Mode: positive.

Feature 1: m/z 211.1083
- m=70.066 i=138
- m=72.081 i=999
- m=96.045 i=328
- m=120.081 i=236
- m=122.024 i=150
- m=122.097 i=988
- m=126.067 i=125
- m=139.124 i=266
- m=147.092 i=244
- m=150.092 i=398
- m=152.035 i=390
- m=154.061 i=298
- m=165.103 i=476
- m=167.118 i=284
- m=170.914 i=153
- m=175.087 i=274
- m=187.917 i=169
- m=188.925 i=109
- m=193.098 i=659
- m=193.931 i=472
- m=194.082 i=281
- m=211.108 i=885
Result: C10H15N2O3+; most likely C10H14N2O3 as [M+H]+. No structure assigned. Estimated probability 0.80.
Peaks:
211.108 precursor
194.082 C10H12NO3+ (NH3 lost)
193.098 C10H13N2O2+ (H2O lost)
175.087 C10H11N2O+ (2 H2O lost)
167.118 C9H15N2O+ (CO2 lost)
165.103 C9H13N2O+ (CH2O2 lost)
152.035 C7H6NO3+ (C3H9N lost)
150.092 C9H12NO+ (CH3NO2 lost)
147.092 C9H11N2+ (CH2O2 + H2O lost)
139.124 C8H15N2+ (C2O3 lost)
122.097 C8H12N+ (C2H3NO3 lost)
122.024 C6H4NO2+ (C4H11NO lost)
120.081 C8H10N+ (C2H5NO3 lost)
96.045 C5H6NO+ (C5H9NO2 lost)
72.081 C4H10N+ (C6H5NO3 lost)
70.066 C4H8N+ (C6H7NO3 lost)
Structure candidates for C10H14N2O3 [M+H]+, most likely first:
17% NCCCCn1c(C=O)ccc1C(=O)O (in silico)
83% something else

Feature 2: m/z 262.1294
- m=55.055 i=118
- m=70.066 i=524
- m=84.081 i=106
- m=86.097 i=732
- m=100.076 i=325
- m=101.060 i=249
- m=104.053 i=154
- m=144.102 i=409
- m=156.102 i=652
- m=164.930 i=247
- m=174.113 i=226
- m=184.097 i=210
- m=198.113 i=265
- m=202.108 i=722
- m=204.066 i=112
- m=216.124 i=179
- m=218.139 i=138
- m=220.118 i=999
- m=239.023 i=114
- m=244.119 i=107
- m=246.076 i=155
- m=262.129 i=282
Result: C11H20NO6+; most likely C11H19NO6 as [M+H]+. No structure assigned. Class: Carboxylic acids and derivatives. Estimated probability 0.97.
Peaks:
262.129 precursor
244.119 C11H18NO5+ (H2O lost)
220.118 C9H18NO5+ (C2H2O lost)
218.139 C10H20NO4+ (CO2 lost)
216.124 C10H18NO4+ (CH2O2 lost)
202.108 C9H16NO4+ (C2H4O2 lost)
198.113 C10H16NO3+ (CH2O2 + H2O lost)
184.097 C9H14NO3+ (C2H6O3 lost)
174.113 C8H16NO3+ (C3H4O3 lost)
156.102 C8H14NO2+ (C3H6O4 lost)
144.102 C7H14NO2+ (C4H6O4 lost)
101.060 C5H9O2+ (C6H11NO4 lost)
100.076 C5H10NO+ (C6H10O5 lost)
86.097 C5H12N+ (C6H8O6 lost)
84.081 C5H10N+ (C6H10O6 lost)
70.066 C4H8N+ (C7H12O6 lost)
55.055 C4H7+
Structure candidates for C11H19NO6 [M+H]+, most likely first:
19% CC(=O)OC(C)C(NC(C(=O)O)C(C)C)C(=O)O
81% something else

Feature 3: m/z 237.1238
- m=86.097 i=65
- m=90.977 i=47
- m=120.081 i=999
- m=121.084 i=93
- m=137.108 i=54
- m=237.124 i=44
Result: C12H17N2O3+; most likely C12H16N2O3 as [M+H]+. No structure assigned. Class: Carboxylic acids and derivatives. Estimated probability 0.97.
Peaks:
237.124 precursor
137.108 C8H13N2+ (C4H4O3 lost)
120.081 C8H10N+ (C4H7NO3 lost)
86.097 C5H12N+ (C7H5NO3 lost)

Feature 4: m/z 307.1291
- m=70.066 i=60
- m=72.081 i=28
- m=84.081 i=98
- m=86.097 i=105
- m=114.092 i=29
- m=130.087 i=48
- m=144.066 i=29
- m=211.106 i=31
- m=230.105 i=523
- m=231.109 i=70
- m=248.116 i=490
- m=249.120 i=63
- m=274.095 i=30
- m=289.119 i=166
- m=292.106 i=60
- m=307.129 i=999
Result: Ion formula probably C15H19N2O5+. Estimated probability 0.82.
Peaks:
307.129 precursor
292.106 C14H16N2O5+•
289.119 C15H17N2O4+ (H2O lost)
248.116 C13H16N2O3+•
230.105 C13H14N2O2+•
144.066 C6H10NO3+ (C9H9NO2 lost)
130.087 C6H12NO2+ (C9H7NO3 lost)
114.092 C6H12NO+ (C9H7NO4 lost)
86.097 C5H12N+
84.081 C5H10N+
72.081 C4H10N+
70.066 C4H8N+

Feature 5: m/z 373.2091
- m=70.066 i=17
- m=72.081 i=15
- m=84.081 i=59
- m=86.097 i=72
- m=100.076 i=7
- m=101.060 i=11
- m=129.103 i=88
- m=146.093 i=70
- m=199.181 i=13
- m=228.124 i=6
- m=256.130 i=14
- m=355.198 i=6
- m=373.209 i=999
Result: Formula only (level 4): C16H28N4O6, [M+H]+.
Peaks:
373.209 precursor
355.198 C16H27N4O5+ (H2O lost)
256.130 C11H18N3O4+ (C5H11NO2 lost)
228.124 C11H18NO4+ (C5H11N3O2 lost)
199.181 C11H23N2O+ (C5H6N2O5 lost)
146.093 C5H12N3O2+
129.103 C6H13N2O+
101.060 C5H9O2+
100.076 C5H10NO+
86.097 C5H12N+
84.081 C5H10N+
72.081 C4H10N+
70.066 C4H8N+

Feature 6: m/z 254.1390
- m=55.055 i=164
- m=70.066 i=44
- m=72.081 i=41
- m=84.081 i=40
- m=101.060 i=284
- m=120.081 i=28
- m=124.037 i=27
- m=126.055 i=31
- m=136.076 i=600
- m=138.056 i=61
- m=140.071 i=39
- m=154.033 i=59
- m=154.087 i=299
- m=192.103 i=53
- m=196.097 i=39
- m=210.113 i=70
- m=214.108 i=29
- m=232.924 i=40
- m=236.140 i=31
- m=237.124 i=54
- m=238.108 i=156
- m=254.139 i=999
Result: Composition C13H20NO4+; not identified further. Estimated probability 0.96.
Peaks:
254.139 precursor
238.108 C12H16NO4+ (CH4 lost)
214.108 C10H16NO4+ (C3H4 lost)
210.113 C11H16NO3+ (C2H4O lost)
196.097 C10H14NO3+ (C3H6O lost)
192.103 C11H14NO2+ (C2H6O2 lost)
154.087 C8H12NO2+ (C5H8O2 lost)
140.071 C7H10NO2+ (C6H10O2 lost)
138.056 C7H8NO2+ (C6H12O2 lost)
136.076 C8H10NO+ (C5H10O3 lost)
126.055 C6H8NO2+ (C7H12O2 lost)
120.081 C8H10N+ (C5H10O4 lost)
101.060 C5H9O2+ (C8H11NO2 lost)
84.081 C5H10N+ (C8H10O4 lost)
72.081 C4H10N+ (C9H10O4 lost)
70.066 C4H8N+ (C9H12O4 lost)
55.055 C4H7+ (C9H13NO4 lost)

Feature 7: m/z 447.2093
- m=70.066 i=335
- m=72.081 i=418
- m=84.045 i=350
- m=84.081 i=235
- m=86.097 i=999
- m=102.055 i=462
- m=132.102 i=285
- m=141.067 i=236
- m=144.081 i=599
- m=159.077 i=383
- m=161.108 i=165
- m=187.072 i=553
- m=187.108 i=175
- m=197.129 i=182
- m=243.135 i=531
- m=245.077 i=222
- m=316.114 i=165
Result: C18H31N4O9+; most likely C18H30N4O9 as [M+H]+. No structure assigned. Estimated probability 0.98.
Peaks:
316.114 C12H18N3O7+ (C6H13NO2 lost)
245.077 C9H13N2O6+
243.135 C11H19N2O4+
197.129 C10H17N2O2+
187.108 C8H15N2O3+
187.072 C7H11N2O4+
161.108 C10H13N2+
159.077 C6H11N2O3+
144.081 C10H10N+
141.067 C6H9N2O2+
132.102 C6H14NO2+
102.055 C4H8NO2+
86.097 C5H12N+
84.081 C5H10N+
84.045 C4H6NO+
72.081 C4H10N+
70.066 C4H8N+

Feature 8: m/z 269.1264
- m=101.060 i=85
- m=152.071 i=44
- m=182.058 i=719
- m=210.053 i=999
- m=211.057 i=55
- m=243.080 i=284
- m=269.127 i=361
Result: Composition C14H18N2NaO2+; not identified further. This ion alone may not settle the call. Estimated probability 0.98.
Peaks:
269.127 precursor
210.053 C11H9NNaO2+ (C3H9N lost)
182.058 C10H9NNaO+ (C4H9NO lost)
152.071 C8H10NO2+ (C6H8NNa lost)
101.060 C5H9O2+ (C9H9N2Na lost)

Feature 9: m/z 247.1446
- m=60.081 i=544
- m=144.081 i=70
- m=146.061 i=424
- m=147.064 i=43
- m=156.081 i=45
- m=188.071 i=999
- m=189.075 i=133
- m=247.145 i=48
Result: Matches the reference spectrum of Hypaphorine. Formula C14H18N2O2, ion [M+H]+, structure C[N+](C)(C)C(Cc1c[nH]c2ccccc12)C(=O)[O-].
Peaks:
247.145 precursor
188.071 C11H10NO2+ (C3H9N lost)
146.061 C9H8NO+ (C5H11NO lost)
144.081 C10H10N+ (C4H9NO2 lost)
60.081 C3H10N+ protonated trimethylamine

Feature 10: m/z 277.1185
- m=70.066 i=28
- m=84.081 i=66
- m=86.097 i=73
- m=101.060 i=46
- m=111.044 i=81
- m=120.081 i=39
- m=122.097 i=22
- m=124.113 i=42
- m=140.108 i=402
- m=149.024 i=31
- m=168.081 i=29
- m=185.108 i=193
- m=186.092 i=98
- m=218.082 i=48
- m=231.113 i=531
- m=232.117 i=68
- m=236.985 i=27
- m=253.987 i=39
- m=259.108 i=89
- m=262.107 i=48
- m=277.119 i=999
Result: C14H17N2O4+; most likely C14H16N2O4 as [M+H]+. No structure assigned. Estimated probability 0.76.
Peaks:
277.119 precursor
259.108 C14H15N2O3+ (H2O lost)
231.113 C13H15N2O2+ (CH2O2 lost)
218.082 C12H12NO3+ (C2H5NO lost)
186.092 C12H12NO+ (C2H5NO3 lost)
185.108 C12H13N2+ (C2H4O4 lost)
168.081 C12H10N+ (C2H7NO4 lost)
149.024 C8H5O3+ (C6H12N2O lost)
140.108 C8H14NO+ (C6H3NO3 lost)
124.113 C8H14N+ (C6H3NO4 lost)
122.097 C8H12N+ (C6H5NO4 lost)
120.081 C8H10N+ (C6H7NO4 lost)
111.044 C6H7O2+ (C8H10N2O2 lost)
101.060 C5H9O2+ (C9H8N2O2 lost)
86.097 C5H12N+ (C9H5NO4 lost)
84.081 C5H10N+ (C9H7NO4 lost)
70.066 C4H8N+

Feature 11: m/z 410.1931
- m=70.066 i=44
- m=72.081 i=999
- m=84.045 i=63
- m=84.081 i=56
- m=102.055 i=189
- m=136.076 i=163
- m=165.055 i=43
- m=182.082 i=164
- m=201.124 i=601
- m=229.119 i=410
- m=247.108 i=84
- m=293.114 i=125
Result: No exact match. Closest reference: Glu-Val-Phe, CC(C)C(NC(=O)C(N)CCC(=O)O)C(=O)NC(Cc1ccccc1)C(=O)O ([M+H]+ 394.1973), shifted by +15.9949 (+O). Ion C19H28N3O7+, neutral C19H27N3O7. The formula is firmer than the structure.
Peaks:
229.119 C10H17N2O4+ (C9H11NO3 lost)
201.124 C9H17N2O3+
182.082 C9H12NO3+
165.055 C9H9O3+
136.076 C8H10NO+
102.055 C4H8NO2+
84.045 C4H6NO+
72.081 C4H10N+

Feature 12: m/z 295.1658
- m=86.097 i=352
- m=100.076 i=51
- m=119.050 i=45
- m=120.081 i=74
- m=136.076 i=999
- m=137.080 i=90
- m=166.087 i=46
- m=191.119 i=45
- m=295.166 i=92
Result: [M+H]+ of H-Tyr-Leu-OH (C15H22N2O4); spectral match. CC(C)CC(NC(=O)C(N)Cc1ccc(O)cc1)C(=O)O The spectrum does not separate it from H-Tyr-Ile-OH (CCC(C)C(NC(=O)C(N)Cc1ccc(O)cc1)C(=O)O).
Peaks:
295.166 precursor
166.087 C9H12NO2+ (C6H11NO2 lost)
136.076 C8H10NO+ (C7H13NO3 lost)
120.081 C8H10N+ (C7H13NO4 lost)
119.050 C8H7O+ (C7H16N2O3 lost)
86.097 C5H12N+

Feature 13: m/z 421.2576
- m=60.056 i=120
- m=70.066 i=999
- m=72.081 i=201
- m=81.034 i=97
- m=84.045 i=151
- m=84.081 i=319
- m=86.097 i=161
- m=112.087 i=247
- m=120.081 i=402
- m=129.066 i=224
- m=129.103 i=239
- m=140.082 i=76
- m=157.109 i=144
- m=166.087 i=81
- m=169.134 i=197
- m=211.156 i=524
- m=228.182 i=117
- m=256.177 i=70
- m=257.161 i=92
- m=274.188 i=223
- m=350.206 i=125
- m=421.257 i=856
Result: C20H33N6O4+; most likely C20H32N6O4 as [M+H]+. No structure assigned. Class: Polypeptides. Estimated probability 0.98.
Peaks:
421.257 precursor
274.188 C11H24N5O3+ (C9H9NO lost)
257.161 C11H21N4O3+ (C9H12N2O lost)
256.177 C11H22N5O2+ (C9H11NO2 lost)
228.182 C10H22N5O+ (C10H11NO3 lost)
211.156 C10H19N4O+
169.134 C9H17N2O+
166.087 C9H12NO2+
157.109 C6H13N4O+
140.082 C6H10N3O+
129.103 C6H13N2O+
129.066 C5H9N2O2+
120.081 C8H10N+
112.087 C5H10N3+
86.097 C5H12N+
84.081 C5H10N+
84.045 C4H6NO+
81.034 C5H5O+
72.081 C4H10N+
70.066 C4H8N+
Structure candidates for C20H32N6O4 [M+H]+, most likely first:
49% Arg-Val-Phe, CC(C)C(NC(=O)C(N)CCCN=C(N)N)C(=O)NC(Cc1ccccc1)C(=O)O
51% something else

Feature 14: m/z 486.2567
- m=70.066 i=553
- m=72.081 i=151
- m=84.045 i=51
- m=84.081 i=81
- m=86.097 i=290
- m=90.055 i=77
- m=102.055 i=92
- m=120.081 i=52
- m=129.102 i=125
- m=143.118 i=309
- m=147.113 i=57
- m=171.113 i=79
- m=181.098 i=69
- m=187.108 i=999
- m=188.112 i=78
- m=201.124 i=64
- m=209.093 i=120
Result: Composition C21H36N5O8+; not identified further. Estimated probability 0.99.
Peaks:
209.093 C10H13N2O3+
201.124 C9H17N2O3+
187.108 C8H15N2O3+
181.098 C9H13N2O2+
171.113 C8H15N2O2+
147.113 C6H15N2O2+
143.118 C7H15N2O+
129.102 C6H13N2O+
120.081 C8H10N+
102.055 C4H8NO2+
90.055 C3H8NO2+
86.097 C5H12N+
84.081 C5H10N+
84.045 C4H6NO+
72.081 C4H10N+
70.066 C4H8N+

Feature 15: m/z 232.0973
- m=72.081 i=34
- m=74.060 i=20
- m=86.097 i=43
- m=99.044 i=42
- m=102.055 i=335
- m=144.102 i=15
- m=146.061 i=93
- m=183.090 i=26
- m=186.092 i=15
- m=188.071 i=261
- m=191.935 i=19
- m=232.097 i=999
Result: Composition C13H14NO3+; not identified further. Estimated probability 0.93.
Peaks:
232.097 precursor
188.071 C11H10NO2+ (C2H4O lost)
186.092 C12H12NO+ (CH2O2 lost)
146.061 C9H8NO+ (C4H6O2 lost)
102.055 C4H8NO2+ (C9H6O lost)
99.044 C5H7O2+ (C8H7NO lost)
74.060 C3H8NO+ (C10H6O2 lost)

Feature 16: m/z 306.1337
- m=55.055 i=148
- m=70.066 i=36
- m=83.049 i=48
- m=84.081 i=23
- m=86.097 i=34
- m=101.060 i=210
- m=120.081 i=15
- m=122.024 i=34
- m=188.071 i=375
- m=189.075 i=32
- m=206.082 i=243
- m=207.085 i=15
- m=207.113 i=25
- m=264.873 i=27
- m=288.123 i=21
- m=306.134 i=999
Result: Ion formula probably C16H20NO5+. Estimated probability 0.74.
Peaks:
306.134 precursor
288.123 C16H18NO4+ (H2O lost)
206.082 C11H12NO3+ (C5H8O2 lost)
188.071 C11H10NO2+ (C5H10O3 lost)
122.024 C6H4NO2+ (C10H16O3 lost)
120.081 C8H10N+ (C8H10O5 lost)
101.060 C5H9O2+
86.097 C5H12N+
84.081 C5H10N+
83.049 C5H7O+
70.066 C4H8N+
55.055 C4H7+

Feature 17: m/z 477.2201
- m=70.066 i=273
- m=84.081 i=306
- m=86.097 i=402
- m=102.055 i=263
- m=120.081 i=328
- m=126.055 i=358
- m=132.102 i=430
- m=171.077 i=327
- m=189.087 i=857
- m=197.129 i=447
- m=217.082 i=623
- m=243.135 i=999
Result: Composition C19H33N4O10+; not identified further. Estimated probability 0.99.
Peaks:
243.135 C11H19N2O4+
217.082 C8H13N2O5+
197.129 C10H17N2O2+
189.087 C7H13N2O4+
171.077 C7H11N2O3+
132.102 C6H14NO2+
126.055 C6H8NO2+
120.081 C8H10N+
102.055 C4H8NO2+
86.097 C5H12N+
84.081 C5H10N+
70.066 C4H8N+

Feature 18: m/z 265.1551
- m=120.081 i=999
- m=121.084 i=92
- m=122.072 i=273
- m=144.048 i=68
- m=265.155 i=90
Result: C14H20N2O3, seen as [M+H]+. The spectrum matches Phenylalanylvaline, OC(=O)C(NC(=O)C(N)Cc1ccccc1)C(C)C (MSI level 2). (Carboxylic acids and derivatives).
Peaks:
265.155 precursor
120.081 C8H10N+ phenylalanine immonium

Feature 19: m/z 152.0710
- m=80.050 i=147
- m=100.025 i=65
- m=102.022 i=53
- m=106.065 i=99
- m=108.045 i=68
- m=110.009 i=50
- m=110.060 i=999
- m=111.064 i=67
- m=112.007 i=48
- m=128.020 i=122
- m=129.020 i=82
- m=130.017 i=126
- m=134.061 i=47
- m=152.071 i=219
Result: Composition C8H10NO2+; not identified further. Class: Phenols. Possibly formed in the source. Estimated probability 1.00.
Peaks:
152.071 precursor
134.061 C8H8NO+ (H2O lost)
110.060 C6H8NO+ (C2H2O lost)
108.045 C6H6NO+ (C2H4O lost)
106.065 C7H8N+ (CH2O2 lost)
80.050 C5H6N+ (C3H4O2 lost)

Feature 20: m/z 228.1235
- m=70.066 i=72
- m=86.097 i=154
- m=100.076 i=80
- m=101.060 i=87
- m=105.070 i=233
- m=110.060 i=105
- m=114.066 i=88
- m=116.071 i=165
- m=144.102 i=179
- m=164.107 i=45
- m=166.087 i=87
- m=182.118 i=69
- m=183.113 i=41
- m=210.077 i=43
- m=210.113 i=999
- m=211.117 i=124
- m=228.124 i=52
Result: C11H18NO4+; most likely C11H17NO4 as [M+H]+. No structure assigned. Estimated probability 0.91.
Peaks:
228.124 precursor
210.113 C11H16NO3+ (H2O lost)
182.118 C10H16NO2+ (CH2O2 lost)
166.087 C9H12NO2+ (C2H6O2 lost)
164.107 C10H14NO+ (CH2O2 + H2O lost)
144.102 C7H14NO2+ (C4H4O2 lost)
116.071 C5H10NO2+ (C6H8O2 lost)
110.060 C6H8NO+ (C5H10O3 lost)
105.070 C8H9+ (C3H9NO4 lost)
101.060 C5H9O2+ (C6H9NO2 lost)
100.076 C5H10NO+ (C6H8O3 lost)
86.097 C5H12N+ (C6H6O4 lost)
70.066 C4H8N+ (C7H10O4 lost)

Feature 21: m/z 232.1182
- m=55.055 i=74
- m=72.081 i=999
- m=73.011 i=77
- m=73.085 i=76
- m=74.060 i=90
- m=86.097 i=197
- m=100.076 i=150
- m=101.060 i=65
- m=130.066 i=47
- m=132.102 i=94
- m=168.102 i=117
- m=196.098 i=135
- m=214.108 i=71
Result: C10H18NO5+; most likely C10H17NO5 as [M+H]+. No structure assigned. Class: Carboxylic acids and derivatives. Estimated probability 0.97.
Peaks:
214.108 C10H16NO4+ (H2O lost)
196.098 C10H14NO3+ (2 H2O lost)
168.102 C9H14NO2+ (CH2O2 + H2O lost)
132.102 C6H14NO2+ (C4H4O3 lost)
130.066 C9H8N+ (CH10O5 lost)
101.060 C5H9O2+ (C5H9NO3 lost)
100.076 C5H10NO+ (C5H8O4 lost)
86.097 C5H12N+ (C5H6O5 lost)
74.060 C3H8NO+ (C7H10O4 lost)
72.081 C4H10N+ (C6H8O5 lost)
55.055 C4H7+ (C6H11NO5 lost)

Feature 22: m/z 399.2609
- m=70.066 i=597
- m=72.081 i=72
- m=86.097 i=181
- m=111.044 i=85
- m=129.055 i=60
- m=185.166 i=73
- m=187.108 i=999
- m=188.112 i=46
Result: C19H35N4O5+; most likely C19H34N4O5 as [M+H]+. No structure assigned. Class: Polypeptides. Estimated probability 0.99.
Peaks:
187.108 C8H15N2O3+
185.166 C10H21N2O+
129.055 C6H9O3+
111.044 C6H7O2+
86.097 C5H12N+
72.081 C4H10N+
70.066 C4H8N+
Structure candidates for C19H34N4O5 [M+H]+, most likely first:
6% CC(C)CC(N)C(=O)NC(C(=O)N1CCCC1C(=O)NC(C)C(=O)O)C(C)C (in silico)
4% CCC(C)C(N)C(=O)NC(C(=O)N1CCCC1C(=O)NC(C)C(=O)O)C(C)C (in silico)
4% CCC(C)C(NC(=O)C(N)C(C)C)C(=O)N1CCCC1C(=O)NC(C)C(=O)O (in silico)
86% something else

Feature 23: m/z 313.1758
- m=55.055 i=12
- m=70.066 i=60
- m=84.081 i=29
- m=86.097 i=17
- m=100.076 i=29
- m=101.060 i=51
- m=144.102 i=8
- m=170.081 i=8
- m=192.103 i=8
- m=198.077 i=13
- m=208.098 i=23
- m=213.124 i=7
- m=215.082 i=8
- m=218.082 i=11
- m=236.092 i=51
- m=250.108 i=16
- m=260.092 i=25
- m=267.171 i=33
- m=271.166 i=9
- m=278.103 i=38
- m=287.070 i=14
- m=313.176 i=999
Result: Composition C15H25N2O5+; not identified further. Estimated probability 0.95.
Peaks:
313.176 precursor
271.166 C13H23N2O4+ (C2H2O lost)
267.171 C14H23N2O3+ (CH2O2 lost)
250.108 C13H16NO4+ (C2H9NO lost)
236.092 C12H14NO4+ (C3H11NO lost)
218.082 C12H12NO3+ (C3H13NO2 lost)
215.082 C12H11N2O2+ (C3H14O3 lost)
213.124 C10H17N2O3+ (C5H8O2 lost)
208.098 C11H14NO3+ (C4H11NO2 lost)
198.077 C9H12NO4+ (C6H13NO lost)
192.103 C11H14NO2+ (C4H11NO3 lost)
170.081 C8H12NO3+ (C7H13NO2 lost)
144.102 C7H14NO2+ (C8H11NO3 lost)
101.060 C5H9O2+
100.076 C5H10NO+
86.097 C5H12N+
84.081 C5H10N+
70.066 C4H8N+
55.055 C4H7+

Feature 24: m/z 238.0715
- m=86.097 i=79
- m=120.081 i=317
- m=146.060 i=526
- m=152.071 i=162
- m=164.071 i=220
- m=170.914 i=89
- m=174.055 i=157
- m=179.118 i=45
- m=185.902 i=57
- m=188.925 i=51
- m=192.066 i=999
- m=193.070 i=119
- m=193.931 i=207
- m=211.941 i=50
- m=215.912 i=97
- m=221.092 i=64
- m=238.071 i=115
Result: C11H12NO5+; most likely C11H11NO5 as [M+H]+. No structure assigned. Estimated probability 0.98.
Peaks:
238.071 precursor
192.066 C10H10NO3+ (CH2O2 lost)
174.055 C10H8NO2+ (CH2O2 + H2O lost)
164.071 C9H10NO2+ (C2H2O3 lost)
152.071 C8H10NO2+ (C3H2O3 lost)
146.060 C9H8NO+ (C2H4O4 lost)
120.081 C8H10N+ (C3H2O5 lost)
Structure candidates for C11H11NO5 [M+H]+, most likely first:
46% N-(carboxycarbonyl)-phenylalanine, O=C(O)C(=O)NC(Cc1ccccc1)C(=O)O
54% something else

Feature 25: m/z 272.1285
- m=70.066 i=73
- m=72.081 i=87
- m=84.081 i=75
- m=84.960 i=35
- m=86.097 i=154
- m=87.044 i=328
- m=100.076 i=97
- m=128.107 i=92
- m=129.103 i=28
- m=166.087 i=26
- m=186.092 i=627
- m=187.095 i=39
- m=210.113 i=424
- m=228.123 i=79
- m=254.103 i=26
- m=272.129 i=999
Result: Ion formula probably C16H18NO3+. Estimated probability 0.58.
Peaks:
272.129 precursor
186.092 C12H12NO+ (C4H6O2 lost)
166.087 C9H12NO2+ (C7H6O lost)
100.076 C5H10NO+ (C11H8O2 lost)
87.044 C4H7O2+ (C12H11NO lost)
86.097 C5H12N+ (C11H6O3 lost)
84.081 C5H10N+ (C11H8O3 lost)
72.081 C4H10N+
70.066 C4H8N+
